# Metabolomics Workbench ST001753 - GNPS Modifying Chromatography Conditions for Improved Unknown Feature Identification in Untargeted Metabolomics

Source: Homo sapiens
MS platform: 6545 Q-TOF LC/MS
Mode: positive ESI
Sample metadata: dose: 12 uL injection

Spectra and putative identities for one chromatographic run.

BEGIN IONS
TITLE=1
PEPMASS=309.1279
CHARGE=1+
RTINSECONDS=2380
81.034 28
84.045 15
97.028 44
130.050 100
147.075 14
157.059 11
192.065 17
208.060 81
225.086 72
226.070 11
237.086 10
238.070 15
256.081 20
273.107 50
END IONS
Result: Ion C11H21N2O8+, likely [M+H]+ of C11H20N2O8; structure open. Class: Carboxylic acids and derivatives. (p = 0.99).
Annotated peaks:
- 273.107: C11H17N2O6+ loss of 2 H2O
- 256.081: C11H14NO6+ loss of 2 H2O + NH3
- 238.070: C11H12NO5+ loss of H9NO3
- 237.086: C11H13N2O4+ loss of H8O4
- 226.070: C10H12NO5+ loss of CH9NO3
- 225.086: C10H13N2O4+ loss of CH8O4
- 208.060: C10H10NO4+
- 192.065: C10H10NO3+
- 157.059: C6H9N2O3+
- 130.050: C5H8NO3+
- 97.028: C5H5O2+
- 84.045: C4H6NO+
- 81.034: C5H5O+
Chance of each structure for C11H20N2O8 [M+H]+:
- NC(=O)CCC(NCC(=O)C(O)C(O)C(O)CO)C(=O)O: 0.45
- NC(=O)CCC(NC(C=O)C(O)C(O)C(O)CO)C(=O)O (in silico): 0.03
- something else: 0.52

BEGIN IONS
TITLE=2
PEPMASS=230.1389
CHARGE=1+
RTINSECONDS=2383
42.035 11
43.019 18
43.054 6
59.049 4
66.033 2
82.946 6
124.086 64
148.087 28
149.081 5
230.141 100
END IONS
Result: Composition C12H16N5+; not identified further. (p = 0.94).
Annotated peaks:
- 230.141: C12H16N5+ (precursor)
- 149.081: C7H9N4+ loss of C5H7N
- 148.087: C8H10N3+ loss of C4H6N2
- 124.086: C6H10N3+
- 43.054: C3H7+

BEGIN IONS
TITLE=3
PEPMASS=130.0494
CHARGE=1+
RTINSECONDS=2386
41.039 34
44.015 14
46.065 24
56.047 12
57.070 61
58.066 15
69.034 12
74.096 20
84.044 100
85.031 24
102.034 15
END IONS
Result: Composition C5H8NO3+; not identified further. (p = 1.00).
Annotated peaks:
- 84.044: C4H6NO+ loss of CH2O2
- 69.034: C4H5O+ loss of CH3NO2
- 58.066: C3H8N+ loss of C2O3
- 46.065: C2H8N+ loss of C3O3
- 41.039: C3H5+ loss of C2H3NO3
Chance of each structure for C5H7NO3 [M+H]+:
- [(2R)-5-oxopyrrolidin-2-yl] formate, O=COC1CCC(=O)N1: 0.05
- Pyroglutamic acid, O=C1CCC(C(=O)O)N1: 0.05
- something else: 0.90

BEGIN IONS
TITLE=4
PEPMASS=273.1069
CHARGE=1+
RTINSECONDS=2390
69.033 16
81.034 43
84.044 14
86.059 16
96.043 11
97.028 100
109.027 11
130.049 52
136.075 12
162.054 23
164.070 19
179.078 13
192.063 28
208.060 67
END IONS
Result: Composition C11H17N2O6+; not identified further. Class: Carboxylic acids and derivatives. (p = 0.99).
Annotated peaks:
- 208.060: C10H10NO4+ loss of CH7NO2
- 164.070: C9H10NO2+
- 162.054: C9H8NO2+
- 136.075: C8H10NO+
- 130.049: C5H8NO3+
- 97.028: C5H5O2+
- 84.044: C4H6NO+
- 81.034: C5H5O+
- 69.033: C4H5O+

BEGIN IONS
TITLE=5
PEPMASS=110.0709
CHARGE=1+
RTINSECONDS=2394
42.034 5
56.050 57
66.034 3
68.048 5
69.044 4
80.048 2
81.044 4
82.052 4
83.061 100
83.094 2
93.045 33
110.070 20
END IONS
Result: Ion C5H8N3+, likely [M+H]+ of C5H7N3; structure open. (p = 0.89).
Annotated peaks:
- 110.070: C5H8N3+ (precursor)
- 93.045: C5H5N2+ loss of NH3
- 83.061: C4H7N2+ loss of HCN
- 81.044: C4H5N2+ loss of CH3N
- 56.050: C3H6N+ loss of C2H2N2
- 42.034: C2H4N+ loss of C3H4N2
Chance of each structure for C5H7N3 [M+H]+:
- 2-(1H-imidazol-5-yl)ethenamine, NC=Cc1cnc[nH]1: 0.07
- 3,4-diaminopyridine, N=c1cc[nH]cc1N: 0.04
- something else: 0.89

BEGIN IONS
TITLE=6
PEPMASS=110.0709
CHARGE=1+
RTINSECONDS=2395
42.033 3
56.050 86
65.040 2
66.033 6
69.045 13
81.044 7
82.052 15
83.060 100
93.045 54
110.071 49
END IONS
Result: Ion C5H8N3+, likely [M+H]+ of C5H7N3; structure open. (p = 0.89).
Annotated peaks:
- 110.071: C5H8N3+ (precursor)
- 93.045: C5H5N2+ loss of NH3
- 83.060: C4H7N2+ loss of HCN
- 81.044: C4H5N2+ loss of CH3N
- 69.045: C3H5N2+ loss of C2H3N
- 66.033: C4H4N+ loss of CH4N2
- 56.050: C3H6N+ loss of C2H2N2
Chance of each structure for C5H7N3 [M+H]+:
- 2-(1H-imidazol-5-yl)ethenamine, NC=Cc1cnc[nH]1: 0.07
- 3,4-diaminopyridine, N=c1cc[nH]cc1N: 0.04
- something else: 0.89

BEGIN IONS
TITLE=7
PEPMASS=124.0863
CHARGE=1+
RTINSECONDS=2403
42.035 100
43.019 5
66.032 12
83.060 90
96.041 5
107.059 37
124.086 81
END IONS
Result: Composition C6H10N3+; not identified further. (p = 1.00).
Annotated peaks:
- 124.086: C6H10N3+ (precursor)
- 107.059: C6H7N2+ loss of NH3
- 83.060: C4H7N2+ loss of C2H3N
- 42.035: C2H4N+ loss of C4H6N2

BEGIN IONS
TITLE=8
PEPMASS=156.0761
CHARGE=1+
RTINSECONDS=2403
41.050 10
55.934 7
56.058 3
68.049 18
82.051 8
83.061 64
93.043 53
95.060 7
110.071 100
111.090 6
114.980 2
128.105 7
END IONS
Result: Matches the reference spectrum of histidine. Formula C6H9N3O2, ion [M+H]+, structure NC(Cc1c[nH]cn1)C(=O)O.
Annotated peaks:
- 110.071: C5H8N3+ histidine immonium
- 95.060: C5H7N2+ loss of CH3NO2
- 93.043: C5H5N2+ loss of CH5NO2
- 83.061: C4H7N2+ from *Cc1c[nH]cn1
- 68.049: C4H6N+ loss of C2H4N2O2

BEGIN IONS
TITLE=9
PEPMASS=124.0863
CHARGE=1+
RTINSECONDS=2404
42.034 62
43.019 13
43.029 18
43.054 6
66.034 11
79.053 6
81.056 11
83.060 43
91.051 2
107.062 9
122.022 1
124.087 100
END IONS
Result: Composition C6H10N3+; not identified further. (p = 1.00).
Annotated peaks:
- 124.087: C6H10N3+ (precursor)
- 83.060: C4H7N2+ loss of C2H3N
- 66.034: C4H4N+ loss of C2H6N2
- 43.054: C3H7+ loss of C3H3N3
- 42.034: C2H4N+ loss of C4H6N2

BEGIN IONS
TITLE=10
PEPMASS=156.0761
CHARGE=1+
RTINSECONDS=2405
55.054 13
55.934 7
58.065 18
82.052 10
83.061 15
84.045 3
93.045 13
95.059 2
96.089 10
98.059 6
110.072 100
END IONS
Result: Formula C6H9N3O2, ion [M+H]+. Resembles histidine (NC(Cc1c[nH]cn1)C(=O)O) but not peak for peak; possibly an isomer.
Annotated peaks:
- 110.072: C5H8N3+ loss of CH2O2
- 93.045: C5H5N2+ loss of CH5NO2
- 83.061: C4H7N2+ loss of C2H3NO2

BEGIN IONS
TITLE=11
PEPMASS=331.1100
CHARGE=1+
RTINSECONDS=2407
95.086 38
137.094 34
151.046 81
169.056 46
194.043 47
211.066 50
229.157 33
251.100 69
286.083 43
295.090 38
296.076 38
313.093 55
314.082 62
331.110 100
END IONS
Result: Ion C11H20N2NaO8+, likely [M+Na]+ of C11H20N2O8; structure open. Class: Carboxylic acids and derivatives. Another ion of the same compound would help confirm this. (p = 0.93).
Annotated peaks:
- 331.110: C11H20N2NaO8+ (precursor)
- 314.082: C11H17NNaO8+ loss of NH3
- 251.100: C10H16N2NaO4+ loss of CH4O4
- 194.043: C7H9NNaO4+
- 137.094: C7H14NaO+
- 95.086: C7H11+

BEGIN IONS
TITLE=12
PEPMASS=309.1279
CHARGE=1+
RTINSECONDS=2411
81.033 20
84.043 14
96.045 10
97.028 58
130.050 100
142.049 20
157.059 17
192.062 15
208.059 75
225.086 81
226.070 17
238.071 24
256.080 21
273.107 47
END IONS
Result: Ion C11H21N2O8+, likely [M+H]+ of C11H20N2O8; structure open. (p = 0.99).
Annotated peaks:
- 273.107: C11H17N2O6+ loss of 2 H2O
- 256.080: C11H14NO6+ loss of 2 H2O + NH3
- 238.071: C11H12NO5+ loss of H9NO3
- 226.070: C10H12NO5+ loss of CH9NO3
- 225.086: C10H13N2O4+ loss of CH8O4
- 208.059: C10H10NO4+
- 157.059: C6H9N2O3+
- 142.049: C6H8NO3+
- 130.050: C5H8NO3+
- 97.028: C5H5O2+
- 96.045: C5H6NO+
- 84.043: C4H6NO+
- 81.033: C5H5O+
Chance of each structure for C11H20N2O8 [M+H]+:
- NC(=O)CCC(NCC(=O)C(O)C(O)C(O)CO)C(=O)O: 0.45
- NC(=O)CCC(NC(C=O)C(O)C(O)C(O)CO)C(=O)O (in silico): 0.03
- something else: 0.52
